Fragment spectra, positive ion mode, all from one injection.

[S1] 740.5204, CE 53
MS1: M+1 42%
53.0392 | 13 = C4H5+; 55.0548 | 26 = C4H7+; 57.0705 | 35 = C4H9+; 63.0812 | 13; 67.0546 | 100 = C5H7+; 79.0546 | 39 = C6H7+; 81.0701 | 39 = C6H9+; 91.0546 | 59 = C7H7+; 91.9502 | 53; 92.0578 | 27; 93.0702 | 17 = C7H9+; 95.0493 | 22 = C6H7O+; 105.0452 | 23; 109.9948 | 18; 147.9601 | 16; 195.8926 | 16; 200.1154 | 16; 274.2891 | 16; 403.2134 | 16; 600.5073 | 69
Result: Ion formula C41H75NO8P+; adduct and structure open. Likely class: Glycerophospholipids. (p = 0.92). Eluted at 7.0 min.

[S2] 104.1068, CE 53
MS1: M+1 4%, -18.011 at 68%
58.0656 | 47 = C3H8N+ dimethyliminium; 59.0735 | 3; 60.0812 | 60 = C3H10N+ protonated trimethylamine; 79.8885 | 3; 91.9504 | 14; 104.1073 | 100 = C5H14NO+ (precursor)
Result: Best structure, with high confidence: Choline, C[N+](C)(C)CCO (C5H14NO, [M]+). Likely class: Organonitrogen compounds. (p = 0.92). Eluted at 7.1 min.
Chance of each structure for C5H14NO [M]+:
- Choline, C[N+](C)(C)CCO 92%
- other 8%

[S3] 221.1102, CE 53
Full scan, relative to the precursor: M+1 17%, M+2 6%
62.0063 | 5 = CH4NS+; 71.9907 | 20 = C2H2NS+; 73.0110 | 11 = C3H5S+; 79.0545 | 9; 90.0376 | 32 = C3H8NS+; 103.0550 | 8 = C8H7+; 105.0702 | 12 = C8H9+; 164.0529 | 16 = C9H10NS+ loss of C3H7N; 200.1146 | 6; 213.2471 | 6; 221.1114 | 100 = C12H17N2S+ (precursor)
Result: Level 3: C12H16N2S | [M+H]+ | Xylazine or isomer | Cc1cccc(C)c1NC1=NCCCS1. Belongs to Benzenoids > Benzene and substituted derivatives. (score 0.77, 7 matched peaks). Eluted at 7.1 min.

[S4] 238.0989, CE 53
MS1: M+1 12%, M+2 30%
67.0546 | 4 = C5H7+; 89.0388 | 10 = C7H5+; 98.9998 | 5 = C5H4Cl+; 115.0546 | 8 = C9H7+; 116.0625 | 8; 125.0157 | 100 = C7H6Cl+ chlorobenzyl; 128.0624 | 11 = C10H8+•; 129.0702 | 6 = C10H9+; 152.0269 | 3 = C8H7ClN+ loss of C5H10O; 153.0705 | 3; 163.0312 | 6 = C10H8Cl+ loss of C3H9NO; 165.0112 | 3 = C9H6ClO+ loss of C4H11N; 179.0627 | 7; 207.0580 | 5; 220.0890 | 7; 238.0999 | 18 = C13H17ClNO+ (precursor)
Result: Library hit: Ketamine; C13H16ClNO; [M+H]+; CNC1(c2ccccc2Cl)CCCCC1=O. (Benzenoids > Benzene and substituted derivatives). Eluted at 7.2 min.

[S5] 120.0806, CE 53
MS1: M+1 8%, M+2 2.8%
53.0391 | 7 = C4H5+ loss of C4H5N; 64.8909 | 4; 91.0544 | 23 = C7H7+ loss of CH3N; 91.9521 | 6; 93.0703 | 8 = C7H9+ loss of HCN; 95.0493 | 30; 103.0546 | 65 = C8H7+ loss of NH3; 105.0454 | 9; 120.0811 | 100 = C8H10N+ (precursor)
Result: Ion formula C8H10N+; adduct and structure open. May be an in-source fragment. (p = 1.00). Eluted at 7.2 min.

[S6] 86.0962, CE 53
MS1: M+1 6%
56.0500 | 32 = C3H6N+ loss of C2H6; 57.0577 | 8; 58.0656 | 9 = C3H8N+ loss of C2H4; 69.0701 | 12 = C5H9+ loss of NH3; 69.9581 | 3; 71.0732 | 100; 86.0967 | 74 = C5H12N+ (precursor)
Result: Ion formula C5H12N+; adduct and structure open. Likely class: Organonitrogen compounds. May be an in-source fragment. (p = 1.00). Eluted at 7.2 min.

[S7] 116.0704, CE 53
58.0656 | 100 = C3H8N+ loss of C2H2O2; 70.0654 | 20 = C4H8N+ loss of CH2O2; 71.0130 | 5 = C3H3O2+ loss of C2H7N; 88.0396 | 3; 99.0807 | 6; 116.0712 | 3 = C5H10NO2+ (precursor)
Result: Ion C5H10NO2+, likely [M+H]+ of C5H9NO2; structure open. (p = 0.97). Eluted at 7.4 min.

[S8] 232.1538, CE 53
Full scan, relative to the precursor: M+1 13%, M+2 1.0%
57.0340 | 8 = C3H5O+; 58.0374 | 5; 60.0813 | 6 = C3H10N+; 84.0810 | 11 = C5H10N+; 85.0287 | 100 = C4H5O2+; 86.0320 | 66; 167.0991 | 3; 174.0844 | 4
Result: Lipid CAR 4:0 (C11H21NO4, [M+H]+), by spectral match. Belongs to acylcarnitine. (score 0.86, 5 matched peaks). Eluted at 7.4 min.

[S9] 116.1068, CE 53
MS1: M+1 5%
55.0548 | 32 = C4H7+ loss of C2H7NO; 57.0577 | 5; 58.0656 | 39 = C3H8N+ loss of C3H6O; 59.0496 | 10 = C3H7O+ loss of C3H7N; 59.0735 | 15; 59.0905 | 3; 60.0812 | 7 = C3H10N+ loss of C3H4O; 72.0811 | 100 = C4H10N+ loss of C2H4O; 74.0966 | 6 = C4H12N+ loss of C2H2O; 100.1125 | 29
Result: Ion formula C6H14NO+; adduct and structure open. (p = 1.00). Eluted at 7.4 min.

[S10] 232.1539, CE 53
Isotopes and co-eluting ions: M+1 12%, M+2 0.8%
57.0340 | 12 = C3H5O+; 58.0656 | 5 = C3H8N+; 60.0812 | 10 = C3H10N+; 75.8906 | 4; 84.0808 | 7 = C5H10N+; 85.0287 | 100 = C4H5O2+; 86.0320 | 58; 87.0327 | 64; 92.9938 | 4; 175.0863 | 9
Result: Ion formula C11H22NO4+; adduct and structure open. Likely class: Fatty Acyls. (p = 1.00). Eluted at 7.4 min.

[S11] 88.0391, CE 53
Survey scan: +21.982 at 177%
58.0658 | 6; 60.0809 | 3; 70.0290 | 4 = C3H4NO+ loss of H2O; 70.0654 | 14; 71.0130 | 100 = C3H3O2+ loss of NH3; 71.0495 | 15; 88.0397 | 20 = C3H6NO2+ (precursor)
Result: Ion formula C3H6NO2+; adduct and structure open. May be an in-source fragment. (p = 0.98). Eluted at 7.4 min.

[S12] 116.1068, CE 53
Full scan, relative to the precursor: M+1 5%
55.0548 | 26 = C4H7+ loss of C2H7NO; 57.0577 | 5; 58.0656 | 28 = C3H8N+ loss of C3H6O; 59.0495 | 7 = C3H7O+ loss of C3H7N; 59.0734 | 11; 72.0811 | 100 = C4H10N+ loss of C2H4O; 74.0966 | 7 = C4H12N+ loss of C2H2O; 100.1124 | 39
Result: Ion formula C6H14NO+; adduct and structure open. (p = 1.00). Eluted at 7.5 min.

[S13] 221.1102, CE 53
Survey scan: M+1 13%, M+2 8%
58.0655 | 4 = C3H8N+; 62.0063 | 9 = CH4NS+; 71.9906 | 28 = C2H2NS+; 73.0109 | 12 = C3H5S+; 75.0269 | 7 = C3H7S+; 79.0542 | 7; 90.0373 | 31 = C3H8NS+; 103.0545 | 11 = C8H7+; 105.0701 | 14 = C8H9+ (*c1c(C)cccc1C); 120.0812 | 10 = C8H10N+ (*Nc1c(C)cccc1C); 121.0892 | 7 = C8H11N+•; 138.1841 | 5; 164.0540 | 9 = C9H10NS+ loss of C3H7N; 221.1115 | 100 = C12H17N2S+ (precursor)
Result: Putatively Xylazine (C12H16N2S, [M+H]+): Cc1cccc(C)c1NC1=NCCCS1. Compound class: Benzenoids / Benzene and substituted derivatives. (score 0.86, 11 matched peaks). Eluted at 7.5 min.

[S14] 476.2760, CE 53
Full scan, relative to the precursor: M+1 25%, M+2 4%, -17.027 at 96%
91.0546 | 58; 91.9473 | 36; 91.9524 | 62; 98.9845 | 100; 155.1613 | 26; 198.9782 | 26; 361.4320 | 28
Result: Not annotated. Eluted at 7.5 min.

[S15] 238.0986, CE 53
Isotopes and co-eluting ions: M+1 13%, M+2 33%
67.0545 | 3 = C5H7+; 89.0389 | 10 = C7H5+; 90.0466 | 3; 98.9999 | 5 = C5H4Cl+; 115.0546 | 8 = C9H7+; 116.0624 | 7; 125.0157 | 100 = C7H6Cl+ chlorobenzyl; 128.0623 | 11 = C10H8+•; 129.0704 | 6 = C10H9+; 152.0265 | 3 = C8H7ClN+ loss of C5H10O; 153.0698 | 4; 163.0315 | 6 = C10H8Cl+ loss of C3H9NO; 165.0108 | 3 = C9H6ClO+ loss of C4H11N; 179.0629 | 7; 207.0574 | 6; 220.0896 | 8; 238.1000 | 18 = C13H17ClNO+ (precursor)
Result: C13H16ClNO, seen as [M+H]+. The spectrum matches Ketamine, CNC1(c2ccccc2Cl)CCCCC1=O (MSI level 2). (Benzenoids / Benzene and substituted derivatives). Eluted at 7.6 min.

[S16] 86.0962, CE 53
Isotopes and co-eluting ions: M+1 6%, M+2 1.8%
56.0500 | 6 = C3H6N+ loss of C2H6; 57.0578 | 2; 58.0657 | 3 = C3H8N+ loss of C2H4; 58.0680 | 1; 69.0703 | 8 = C5H9+ loss of NH3; 71.0733 | 15; 86.0967 | 100 = C5H12N+ (precursor)
Result: Ion formula C5H12N+; adduct and structure open. (p = 1.00). Eluted at 7.6 min.

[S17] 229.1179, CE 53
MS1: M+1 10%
70.0291 | 50 = C3H4NO+; 91.9500 | 71; 168.9848 | 55; 183.1130 | 100 = C9H15N2O2+ loss of CH2O2
Result: Ion formula C10H17N2O4+; adduct and structure open. Likely class: Carboxylic acids and derivatives. (p = 0.96). Eluted at 7.6 min.

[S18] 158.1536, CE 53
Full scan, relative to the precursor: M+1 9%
55.0545 | 6 = C4H7+; 57.0578 | 4; 57.0846 | 3; 58.0657 | 41 = C3H8N+; 59.0496 | 83 = C3H7O+ loss of C6H13N; 69.0575 | 6; 70.0247 | 4; 84.0810 | 57 = C5H10N+ loss of C4H10O; 102.0917 | 100 = C5H12NO+ loss of C4H8; 114.1280 | 24 = C7H16N+ loss of C2H4O; 142.1232 | 9 = C8H16NO+ loss of CH4
Result: Ion formula C9H20NO+; adduct and structure open. (p = 0.99). Eluted at 7.7 min.

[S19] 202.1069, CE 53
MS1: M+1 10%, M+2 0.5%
53.0391 | 25 = C4H5+; 55.0182 | 13 = C3H3O+; 56.0499 | 44 = C3H6N+; 60.0448 | 16 = C2H6NO+; 63.0565 | 10; 68.0500 | 24 = C4H6N+; 69.0336 | 33 = C4H5O+; 70.0654 | 57 = C4H8N+; 80.0497 | 17 = C5H6N+; 81.0337 | 24 = C5H5O+; 83.0130 | 15 = C4H3O2+; 84.0446 | 100 = C4H6NO+; 96.0446 | 82 = C5H6NO+; 97.0288 | 29 = C5H5O2+; 98.0604 | 46 = C5H8NO+; 109.0290 | 12 = C6H5O2+ loss of C3H11NO2; 126.0551 | 79 = C6H8NO2+ loss of C3H8O2; 130.0758 | 14; 138.0554 | 56 = C7H8NO2+ loss of C2H8O2; 144.0661 | 70 = C6H10NO3+ loss of C3H6O; 186.0772 | 20 = C8H12NO4+ loss of CH4; 188.9014 | 11
Result: Ion formula C9H16NO4+; adduct and structure open. (p = 0.99). Eluted at 7.7 min.

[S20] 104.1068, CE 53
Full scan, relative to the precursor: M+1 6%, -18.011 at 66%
58.0656 | 24 = C3H8N+ loss of C2H6O; 59.0733 | 2; 60.0812 | 45 = C3H10N+ loss of C2H4O; 91.9521 | 1; 104.1073 | 100 = C5H14NO+ (precursor)
Result: Ion formula C5H14NO+; adduct and structure open. Likely class: Organonitrogen compounds. May be an in-source fragment. (p = 1.00). Eluted at 7.9 min.

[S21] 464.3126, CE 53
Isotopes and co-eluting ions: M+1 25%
55.0547 | 58 = C4H7+; 56.0499 | 47 = C3H6N+; 56.0580 | 13; 58.0655 | 13 = C3H8N+; 67.0547 | 65 = C5H7+; 68.0497 | 34 = C4H6N+; 68.0579 | 20; 69.0702 | 27 = C5H9+; 70.0654 | 21 = C4H8N+; 79.0543 | 17 = C6H7+; 81.0702 | 43 = C6H9+; 82.0653 | 30 = C5H8N+; 84.0812 | 42 = C5H10N+; 91.9483 | 24; 91.9536 | 15; 95.0855 | 13 = C7H11+; 96.0806 | 12 = C6H10N+; 98.9845 | 100 = H4O4P+; 100.0757 | 14 = C5H10NO+; 293.3032 | 30; 311.3152 | 21; 447.3096 | 22
Result: Ion formula C23H47NO6P+; adduct and structure open. This ion alone may not settle the call. (p = 0.95). Eluted at 7.9 min.

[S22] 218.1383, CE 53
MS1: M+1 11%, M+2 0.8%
57.0339 | 15 = C3H5O+; 58.0372 | 5; 58.0655 | 4 = C3H8N+; 60.0812 | 14 = C3H10N+; 84.0808 | 5 = C5H10N+; 85.0286 | 100 = C4H5O2+; 86.0319 | 48; 87.0327 | 74; 161.0700 | 9
Result: Ion formula C10H20NO4+; adduct and structure open. Likely class: Fatty Acyls. (p = 1.00). Eluted at 7.9 min.

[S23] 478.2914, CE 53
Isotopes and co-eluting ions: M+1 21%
53.0392 | 6 = C4H5+; 55.0547 | 100 = C4H7+; 57.0340 | 26 = C3H5O+; 57.0704 | 18 = C4H9+; 67.0546 | 50 = C5H7+; 69.0702 | 44 = C5H9+; 71.0858 | 4 = C5H11+; 79.0544 | 21 = C6H7+; 81.0702 | 30 = C6H9+; 83.0858 | 21 = C6H11+; 91.0545 | 8 = C7H7+; 91.9507 | 8; 93.0700 | 14 = C7H9+; 95.0496 | 5 = C6H7O+; 95.0859 | 18 = C7H11+; 97.1017 | 8 = C7H13+; 107.0859 | 6 = C8H11+; 109.1012 | 5 = C8H13+; 121.1021 | 4; 308.2956 | 4; 339.2903 | 93 = C21H39O3+; 462.2963 | 5
Result: Ion formula C23H45NO7P+; adduct and structure open. Likely class: Glycerophospholipids. (p = 0.92). Eluted at 7.9 min.

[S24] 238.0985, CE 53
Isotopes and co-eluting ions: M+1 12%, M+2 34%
67.0546 | 3 = C5H7+; 89.0388 | 10 = C7H5+; 98.9996 | 6 = C5H4Cl+; 115.0546 | 8 = C9H7+; 116.0624 | 9; 125.0157 | 100 = C7H6Cl+ chlorobenzyl; 128.0625 | 11 = C10H8+•; 129.0703 | 7 = C10H9+; 149.0157 | 3 = C9H6Cl+ loss of C4H11NO; 152.0267 | 4 = C8H7ClN+ loss of C5H10O; 153.0707 | 4; 163.0313 | 6 = C10H8Cl+ loss of C3H9NO; 165.0109 | 3 = C9H6ClO+ loss of C4H11N; 179.0627 | 6; 207.0580 | 5; 220.0894 | 7; 238.0999 | 16 = C13H17ClNO+ (precursor)
Result: Ketamine, C13H16ClNO, [M+H]+, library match (level 2). SMILES CNC1(c2ccccc2Cl)CCCCC1=O. (Benzenoids > Benzene and substituted derivatives). Eluted at 8.0 min.

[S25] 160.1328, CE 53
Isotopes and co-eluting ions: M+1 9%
55.0547 | 100 = C4H7+; 56.0581 | 99; 58.0657 | 15 = C3H8N+; 59.0496 | 32 = C3H7O+; 59.0689 | 8; 59.0735 | 4; 60.0530 | 20; 60.0812 | 79 = C3H10N+; 61.0846 | 42; 83.0495 | 12 = C5H7O+ loss of C3H11NO; 84.0527 | 19; 91.0544 | 3; 91.9521 | 5; 95.0498 | 3; 101.0600 | 35 = C5H9O2+ loss of C3H9N; 102.0633 | 58; 120.0813 | 10
Result: Ion formula C8H18NO2+; adduct and structure open. (p = 1.00). Eluted at 8.0 min.

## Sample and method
Source: Rattus norvegicus
Mass spectrometer: Thermo Q Exactive Orbitrap
Health: control (group housed)
Dose: 15 mg/kg/day
Material: serum
Treatment: fluoxetine
Time: 3 weeks treatment
Sample: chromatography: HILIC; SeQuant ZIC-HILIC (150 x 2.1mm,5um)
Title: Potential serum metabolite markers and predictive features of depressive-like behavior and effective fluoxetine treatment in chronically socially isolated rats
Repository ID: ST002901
